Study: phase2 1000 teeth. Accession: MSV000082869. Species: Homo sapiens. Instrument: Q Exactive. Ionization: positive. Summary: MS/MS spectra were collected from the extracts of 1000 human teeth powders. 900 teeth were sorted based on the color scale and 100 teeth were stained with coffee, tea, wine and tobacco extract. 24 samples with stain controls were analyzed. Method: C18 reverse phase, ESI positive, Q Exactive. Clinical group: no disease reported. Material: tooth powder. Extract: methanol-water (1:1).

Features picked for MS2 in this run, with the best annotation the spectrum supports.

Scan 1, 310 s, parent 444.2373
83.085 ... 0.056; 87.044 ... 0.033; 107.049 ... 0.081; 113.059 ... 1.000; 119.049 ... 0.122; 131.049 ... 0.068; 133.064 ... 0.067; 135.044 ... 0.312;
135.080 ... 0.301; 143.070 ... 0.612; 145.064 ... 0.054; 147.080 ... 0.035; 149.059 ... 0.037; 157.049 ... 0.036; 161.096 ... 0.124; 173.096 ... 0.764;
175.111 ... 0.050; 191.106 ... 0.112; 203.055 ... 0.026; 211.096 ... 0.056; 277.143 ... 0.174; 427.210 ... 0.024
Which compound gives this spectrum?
Likely formula C25H30O6 ([M+NH4]+, ion C25H34NO6+). Class: Benzene and substituted derivatives. (p = 0.97).
Assigned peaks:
  83.085 C6H11+
  107.049 C7H7O+
  113.059 C6H9O2+
  119.049 C8H7O+
  131.049 C9H7O+
  133.064 C9H9O+
  135.044 C8H7O2+
  135.080 C9H11O+
  143.070 C7H11O3+
  145.064 C10H9O+
  161.096 C11H13O+
  173.096 C12H13O+
  175.111 C12H15O+
  191.106 C12H15O2+
  211.096 C11H15O4+
  277.143 C16H21O4+
Structure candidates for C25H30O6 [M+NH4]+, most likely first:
  C=C(C)C(=O)OCC(O)COc1ccc(C(C)(C)c2ccc(OCC3CO3)cc2)cc1 0.49
  not listed 0.51

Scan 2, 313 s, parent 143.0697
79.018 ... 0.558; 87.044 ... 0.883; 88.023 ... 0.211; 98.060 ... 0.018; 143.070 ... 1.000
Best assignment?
The ion is C7H11O3+. Possibly formed in the source. (p = 1.00).
Assigned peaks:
  79.018 C5H3O+
  87.044 C4H7O2+
  143.070 C7H11O3+ precursor

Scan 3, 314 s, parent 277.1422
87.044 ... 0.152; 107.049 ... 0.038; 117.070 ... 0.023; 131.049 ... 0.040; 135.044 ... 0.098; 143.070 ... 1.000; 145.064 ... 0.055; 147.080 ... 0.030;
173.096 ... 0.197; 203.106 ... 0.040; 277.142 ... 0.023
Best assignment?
Tentative composition C16H21O4+. (p = 0.53).
Assigned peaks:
  87.044 C4H7O2+
  135.044 C8H7O2+
  143.070 C7H11O3+
  145.064 C10H9O+
  173.096 C12H13O+
  277.142 C16H21O4+ precursor

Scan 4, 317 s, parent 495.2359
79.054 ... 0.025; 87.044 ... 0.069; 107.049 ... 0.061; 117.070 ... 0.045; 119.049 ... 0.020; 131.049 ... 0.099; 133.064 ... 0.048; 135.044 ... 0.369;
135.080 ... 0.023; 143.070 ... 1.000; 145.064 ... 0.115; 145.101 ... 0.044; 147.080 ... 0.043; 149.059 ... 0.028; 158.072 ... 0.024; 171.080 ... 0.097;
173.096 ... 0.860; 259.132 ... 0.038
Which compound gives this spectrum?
The ion is C29H35O7+. Class: Benzene and substituted derivatives. (p = 1.00).
Assigned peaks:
  87.044 C4H7O2+
  107.049 C7H7O+
  117.070 C9H9+
  131.049 C9H7O+
  133.064 C9H9O+
  135.044 C8H7O2+
  143.070 C7H11O3+
  145.064 C10H9O+
  145.101 C11H13+
  147.080 C10H11O+
  171.080 C12H11O+
  173.096 C12H13O+

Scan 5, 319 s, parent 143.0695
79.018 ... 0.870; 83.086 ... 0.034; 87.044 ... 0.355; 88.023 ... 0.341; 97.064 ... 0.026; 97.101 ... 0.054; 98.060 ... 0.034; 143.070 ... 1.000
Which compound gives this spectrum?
The ion is C7H11O3+. Possibly formed in the source. (p = 1.00).
Assigned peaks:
  79.018 C5H3O+
  87.044 C4H7O2+
  143.070 C7H11O3+ precursor

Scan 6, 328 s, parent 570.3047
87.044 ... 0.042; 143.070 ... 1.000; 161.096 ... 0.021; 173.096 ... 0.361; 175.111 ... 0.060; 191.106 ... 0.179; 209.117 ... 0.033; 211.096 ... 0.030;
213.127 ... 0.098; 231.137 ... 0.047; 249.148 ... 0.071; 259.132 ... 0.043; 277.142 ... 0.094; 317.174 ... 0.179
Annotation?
Likely formula C32H40O8 ([M+NH4]+, ion C32H44NO8+). Class: Benzene and substituted derivatives. (p = 0.97).
Assigned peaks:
  87.044 C4H7O2+
  143.070 C7H11O3+
  173.096 C12H13O+
  175.111 C12H15O+
  191.106 C12H15O2+
  213.127 C15H17O+
  231.137 C15H19O2+
  249.148 C15H21O3+
  259.132 C16H19O3+
  277.142 C16H21O4+
  317.174 C19H25O4+

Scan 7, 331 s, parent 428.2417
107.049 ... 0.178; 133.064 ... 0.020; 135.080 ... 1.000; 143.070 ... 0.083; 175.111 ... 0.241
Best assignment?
The ion is C25H34NO5+. Class: Benzene and substituted derivatives. (p = 0.99).
Assigned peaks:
  107.049 C7H7O+
  135.080 C9H11O+
  143.070 C7H11O3+
  175.111 C12H15O+

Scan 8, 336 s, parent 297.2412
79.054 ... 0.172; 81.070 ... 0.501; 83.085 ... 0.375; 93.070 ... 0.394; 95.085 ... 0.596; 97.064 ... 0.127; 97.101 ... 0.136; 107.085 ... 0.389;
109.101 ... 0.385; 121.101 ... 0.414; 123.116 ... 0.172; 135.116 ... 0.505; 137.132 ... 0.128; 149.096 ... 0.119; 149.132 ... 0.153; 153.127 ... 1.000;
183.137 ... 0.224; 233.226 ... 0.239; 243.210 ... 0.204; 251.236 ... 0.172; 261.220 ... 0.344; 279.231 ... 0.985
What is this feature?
Likely formula C18H32O3 ([M+H]+, ion C18H33O3+). (p = 0.78).
Assigned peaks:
  79.054 C6H7+
  81.070 C6H9+
  83.085 C6H11+
  93.070 C7H9+
  95.085 C7H11+
  97.064 C6H9O+
  97.101 C7H13+
  107.085 C8H11+
  109.101 C8H13+
  121.101 C9H13+
  123.116 C9H15+
  135.116 C10H15+
  137.132 C10H17+
  149.096 C10H13O+
  149.132 C11H17+
  153.127 C10H17O+
  183.137 C11H19O2+
  233.226 C17H29+
  243.210 C18H27+
  251.236 C17H31O+
  261.220 C18H29O+
  279.231 C18H31O2+

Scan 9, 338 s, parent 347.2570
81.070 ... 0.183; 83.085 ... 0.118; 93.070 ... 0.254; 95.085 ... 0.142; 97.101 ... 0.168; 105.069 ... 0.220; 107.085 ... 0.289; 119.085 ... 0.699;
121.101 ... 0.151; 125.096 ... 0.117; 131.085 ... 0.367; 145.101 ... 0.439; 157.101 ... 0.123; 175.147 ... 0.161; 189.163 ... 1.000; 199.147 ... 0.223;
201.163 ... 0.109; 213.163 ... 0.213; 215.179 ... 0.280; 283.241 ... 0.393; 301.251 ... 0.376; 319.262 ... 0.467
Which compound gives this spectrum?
Level 3: related to the [M+H-H2O]+ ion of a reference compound, CC1(C(=O)O)CCCC2(C)C1CCC13CC(CCC21)C1(CO)OC31, with +C2H6 (+30.0470 Da). That gives C22H35O3+. The link is tentative.
Assigned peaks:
  81.070 C6H9+
  93.070 C7H9+
  95.085 C7H11+
  105.069 C8H9+
  107.085 C8H11+
  119.085 C9H11+
  121.101 C9H13+
  131.085 C10H11+
  145.101 C11H13+
  157.101 C12H13+
  175.147 C13H19+
  189.163 C14H21+
  199.147 C15H19+
  201.163 C15H21+
  213.163 C16H21+
  215.179 C16H23+
  283.241 C21H31+
  301.251 C21H33O+

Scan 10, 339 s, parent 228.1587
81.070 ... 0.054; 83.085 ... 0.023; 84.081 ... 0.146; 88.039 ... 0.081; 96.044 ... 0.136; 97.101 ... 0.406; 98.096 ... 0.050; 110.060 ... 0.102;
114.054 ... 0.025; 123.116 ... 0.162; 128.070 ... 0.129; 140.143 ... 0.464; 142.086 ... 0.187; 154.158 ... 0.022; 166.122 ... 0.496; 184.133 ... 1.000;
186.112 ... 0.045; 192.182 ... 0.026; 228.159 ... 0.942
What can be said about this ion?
The ion is C12H22NO3+. (p = 0.99).
Assigned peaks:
  81.070 C6H9+
  84.081 C5H10N+
  88.039 C3H6NO2+
  96.044 C5H6NO+
  97.101 C7H13+
  98.096 C6H12N+
  110.060 C6H8NO+
  123.116 C9H15+
  128.070 C6H10NO2+
  140.143 C9H18N+
  142.086 C7H12NO2+
  166.122 C10H16NO+
  184.133 C10H18NO2+
  186.112 C9H16NO3+
  228.159 C12H22NO3+ precursor

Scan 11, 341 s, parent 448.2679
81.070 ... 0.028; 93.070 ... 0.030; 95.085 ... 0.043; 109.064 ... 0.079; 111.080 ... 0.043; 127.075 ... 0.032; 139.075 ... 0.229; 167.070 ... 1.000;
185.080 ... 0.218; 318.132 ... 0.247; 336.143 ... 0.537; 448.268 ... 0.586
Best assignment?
The ion is C25H38NO6+. (p = 0.94).
Assigned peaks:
  95.085 C7H11+
  109.064 C7H9O+
  111.080 C7H11O+
  139.075 C8H11O2+
  167.070 C9H11O3+
  185.080 C9H13O4+
  318.132 C17H20NO5+
  336.143 C17H22NO6+
  448.268 C25H38NO6+ precursor

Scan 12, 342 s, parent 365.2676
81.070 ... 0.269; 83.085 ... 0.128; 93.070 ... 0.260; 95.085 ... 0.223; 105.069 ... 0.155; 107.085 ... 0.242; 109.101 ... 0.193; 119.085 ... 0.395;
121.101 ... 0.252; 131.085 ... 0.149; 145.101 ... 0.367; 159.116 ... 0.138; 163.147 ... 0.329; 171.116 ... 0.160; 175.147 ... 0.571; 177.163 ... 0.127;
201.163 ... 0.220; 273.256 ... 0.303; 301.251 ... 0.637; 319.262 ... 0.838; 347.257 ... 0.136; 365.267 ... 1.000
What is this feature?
The ion is C22H37O4+. (p = 1.00).
Assigned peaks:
  81.070 C6H9+
  83.085 C6H11+
  93.070 C7H9+
  95.085 C7H11+
  105.069 C8H9+
  107.085 C8H11+
  109.101 C8H13+
  119.085 C9H11+
  121.101 C9H13+
  131.085 C10H11+
  145.101 C11H13+
  159.116 C12H15+
  163.147 C12H19+
  171.116 C13H15+
  175.147 C13H19+
  177.163 C13H21+
  201.163 C15H21+
  273.256 C20H33+
  301.251 C21H33O+
  319.262 C21H35O2+
  347.257 C22H35O3+
  365.267 C22H37O4+ precursor

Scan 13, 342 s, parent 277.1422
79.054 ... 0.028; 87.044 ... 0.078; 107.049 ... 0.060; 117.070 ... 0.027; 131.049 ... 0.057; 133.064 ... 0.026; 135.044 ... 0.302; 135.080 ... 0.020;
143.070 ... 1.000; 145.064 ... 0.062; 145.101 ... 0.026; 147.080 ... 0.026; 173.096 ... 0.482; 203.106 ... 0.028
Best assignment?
Tentative composition C16H21O4+. (p = 0.53).
Assigned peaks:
  87.044 C4H7O2+
  107.049 C7H7O+
  131.049 C9H7O+
  135.044 C8H7O2+
  143.070 C7H11O3+
  145.064 C10H9O+
  173.096 C12H13O+

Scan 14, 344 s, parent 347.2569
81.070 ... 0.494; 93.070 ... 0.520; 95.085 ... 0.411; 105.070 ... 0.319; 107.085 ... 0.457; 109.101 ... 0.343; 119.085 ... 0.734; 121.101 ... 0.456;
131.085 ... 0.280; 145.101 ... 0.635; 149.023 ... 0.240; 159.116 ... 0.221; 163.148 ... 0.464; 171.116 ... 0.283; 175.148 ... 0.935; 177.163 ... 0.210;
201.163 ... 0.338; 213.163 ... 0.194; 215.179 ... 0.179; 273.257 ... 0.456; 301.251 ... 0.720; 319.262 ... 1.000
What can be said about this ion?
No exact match. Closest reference: a known compound, C=C1CCC2C(C)(C(=O)O)CCCC2(C)C1CCC(=CCO)CO ([M+H-H2O]+ 319.2268), shifted by +28.0313 (+C2H4). Ion formula C22H35O3+. The formula is firmer than the structure.
Assigned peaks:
  81.070 C6H9+
  93.070 C7H9+
  95.085 C7H11+
  105.070 C8H9+
  107.085 C8H11+
  109.101 C8H13+
  119.085 C9H11+
  121.101 C9H13+
  131.085 C10H11+
  145.101 C11H13+
  159.116 C12H15+
  163.148 C12H19+
  171.116 C13H15+
  175.148 C13H19+
  177.163 C13H21+
  201.163 C15H21+
  213.163 C16H21+
  215.179 C16H23+
  301.251 C21H33O+

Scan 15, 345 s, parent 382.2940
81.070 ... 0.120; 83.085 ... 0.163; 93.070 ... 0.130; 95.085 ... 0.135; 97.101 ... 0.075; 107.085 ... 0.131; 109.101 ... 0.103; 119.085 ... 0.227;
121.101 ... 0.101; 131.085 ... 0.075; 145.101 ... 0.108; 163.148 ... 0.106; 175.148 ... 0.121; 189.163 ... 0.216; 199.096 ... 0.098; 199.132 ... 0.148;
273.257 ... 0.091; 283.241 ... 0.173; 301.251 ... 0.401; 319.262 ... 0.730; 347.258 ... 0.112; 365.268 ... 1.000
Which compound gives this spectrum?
Likely formula C22H36O4 ([M+NH4]+, ion C22H40NO4+). (p = 0.96).
Assigned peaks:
  81.070 C6H9+
  83.085 C6H11+
  93.070 C7H9+
  95.085 C7H11+
  97.101 C7H13+
  107.085 C8H11+
  109.101 C8H13+
  119.085 C9H11+
  121.101 C9H13+
  131.085 C10H11+
  145.101 C11H13+
  163.148 C12H19+
  175.148 C13H19+
  189.163 C14H21+
  199.096 C10H15O4+
  199.132 C11H19O3+
  273.257 C20H33+
  283.241 C21H31+
  301.251 C21H33O+
  319.262 C21H35O2+
  347.258 C22H35O3+
  365.268 C22H37O4+

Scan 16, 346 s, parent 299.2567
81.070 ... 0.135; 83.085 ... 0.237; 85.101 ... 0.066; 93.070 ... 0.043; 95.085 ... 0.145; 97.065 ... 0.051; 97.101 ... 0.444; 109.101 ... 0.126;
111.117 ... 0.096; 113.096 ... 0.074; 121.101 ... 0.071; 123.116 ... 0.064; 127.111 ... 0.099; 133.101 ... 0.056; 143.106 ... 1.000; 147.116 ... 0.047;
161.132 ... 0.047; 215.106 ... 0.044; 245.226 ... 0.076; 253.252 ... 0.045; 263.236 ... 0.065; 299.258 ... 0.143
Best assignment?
The ion is C18H35O3+. (p = 1.00).
Assigned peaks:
  81.070 C6H9+
  83.085 C6H11+
  85.101 C6H13+
  93.070 C7H9+
  95.085 C7H11+
  97.065 C6H9O+
  97.101 C7H13+
  109.101 C8H13+
  111.117 C8H15+
  113.096 C7H13O+
  121.101 C9H13+
  123.116 C9H15+
  127.111 C8H15O+
  133.101 C10H13+
  143.106 C8H15O2+
  147.116 C11H15+
  161.132 C12H17+
  245.226 C18H29+
  253.252 C17H33O+
  263.236 C18H31O+
  299.258 C18H35O3+ precursor

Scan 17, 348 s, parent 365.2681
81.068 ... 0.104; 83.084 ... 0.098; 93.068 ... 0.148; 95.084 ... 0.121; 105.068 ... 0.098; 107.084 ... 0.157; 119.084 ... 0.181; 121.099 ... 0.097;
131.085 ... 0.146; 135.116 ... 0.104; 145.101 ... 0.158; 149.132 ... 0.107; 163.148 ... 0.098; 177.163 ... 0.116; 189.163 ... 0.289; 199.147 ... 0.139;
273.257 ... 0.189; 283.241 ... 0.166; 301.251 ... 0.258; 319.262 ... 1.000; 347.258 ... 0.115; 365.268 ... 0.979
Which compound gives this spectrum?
The ion is C22H37O4+. (p = 1.00).
Assigned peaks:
  131.085 C10H11+
  135.116 C10H15+
  145.101 C11H13+
  149.132 C11H17+
  163.148 C12H19+
  177.163 C13H21+
  189.163 C14H21+
  199.147 C15H19+
  273.257 C20H33+
  283.241 C21H31+
  301.251 C21H33O+
  319.262 C21H35O2+
  347.258 C22H35O3+
  365.268 C22H37O4+ precursor

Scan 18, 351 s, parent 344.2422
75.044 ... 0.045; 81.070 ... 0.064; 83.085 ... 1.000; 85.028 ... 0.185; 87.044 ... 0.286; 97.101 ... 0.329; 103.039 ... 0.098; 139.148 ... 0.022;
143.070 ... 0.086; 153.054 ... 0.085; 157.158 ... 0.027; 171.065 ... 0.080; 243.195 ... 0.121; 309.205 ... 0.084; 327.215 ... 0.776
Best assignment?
The ion is C18H34NO5+. (p = 0.97).
Assigned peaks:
  75.044 C3H7O2+
  81.070 C6H9+
  83.085 C6H11+
  85.028 C4H5O2+
  87.044 C4H7O2+
  97.101 C7H13+
  103.039 C4H7O3+
  143.070 C7H11O3+
  153.054 C8H9O3+
  171.065 C8H11O4+
  243.195 C14H27O3+
  309.205 C18H29O4+
  327.215 C18H31O5+

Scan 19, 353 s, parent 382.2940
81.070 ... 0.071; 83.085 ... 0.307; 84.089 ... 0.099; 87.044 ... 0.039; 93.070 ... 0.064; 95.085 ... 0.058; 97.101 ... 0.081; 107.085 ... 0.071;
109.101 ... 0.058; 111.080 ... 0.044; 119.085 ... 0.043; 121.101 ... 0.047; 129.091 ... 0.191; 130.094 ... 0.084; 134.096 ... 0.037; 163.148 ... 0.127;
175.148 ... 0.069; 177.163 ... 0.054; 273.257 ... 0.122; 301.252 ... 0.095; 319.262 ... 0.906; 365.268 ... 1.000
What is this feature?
The ion is C22H40NO4+. (p = 1.00).
Assigned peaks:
  81.070 C6H9+
  83.085 C6H11+
  93.070 C7H9+
  95.085 C7H11+
  97.101 C7H13+
  107.085 C8H11+
  109.101 C8H13+
  111.080 C7H11O+
  119.085 C9H11+
  121.101 C9H13+
  129.091 C7H13O2+
  163.148 C12H19+
  175.148 C13H19+
  177.163 C13H21+
  273.257 C20H33+
  301.252 C21H33O+
  319.262 C21H35O2+
  365.268 C22H37O4+

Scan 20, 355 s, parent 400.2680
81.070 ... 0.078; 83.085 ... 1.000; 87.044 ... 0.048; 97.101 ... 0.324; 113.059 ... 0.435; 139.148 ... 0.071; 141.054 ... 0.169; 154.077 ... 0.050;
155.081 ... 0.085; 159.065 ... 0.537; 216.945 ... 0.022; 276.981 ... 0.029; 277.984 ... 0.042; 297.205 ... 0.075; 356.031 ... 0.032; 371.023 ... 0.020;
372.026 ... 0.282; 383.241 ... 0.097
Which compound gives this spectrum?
Likely formula C21H34O6 ([M+NH4]+, ion C21H38NO6+). (p = 0.97).
Assigned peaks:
  81.070 C6H9+
  83.085 C6H11+
  87.044 C4H7O2+
  97.101 C7H13+
  113.059 C6H9O2+
  139.148 C10H19+
  141.054 C7H9O3+
  159.065 C7H11O4+
  297.205 C17H29O4+
  383.241 C21H35O6+
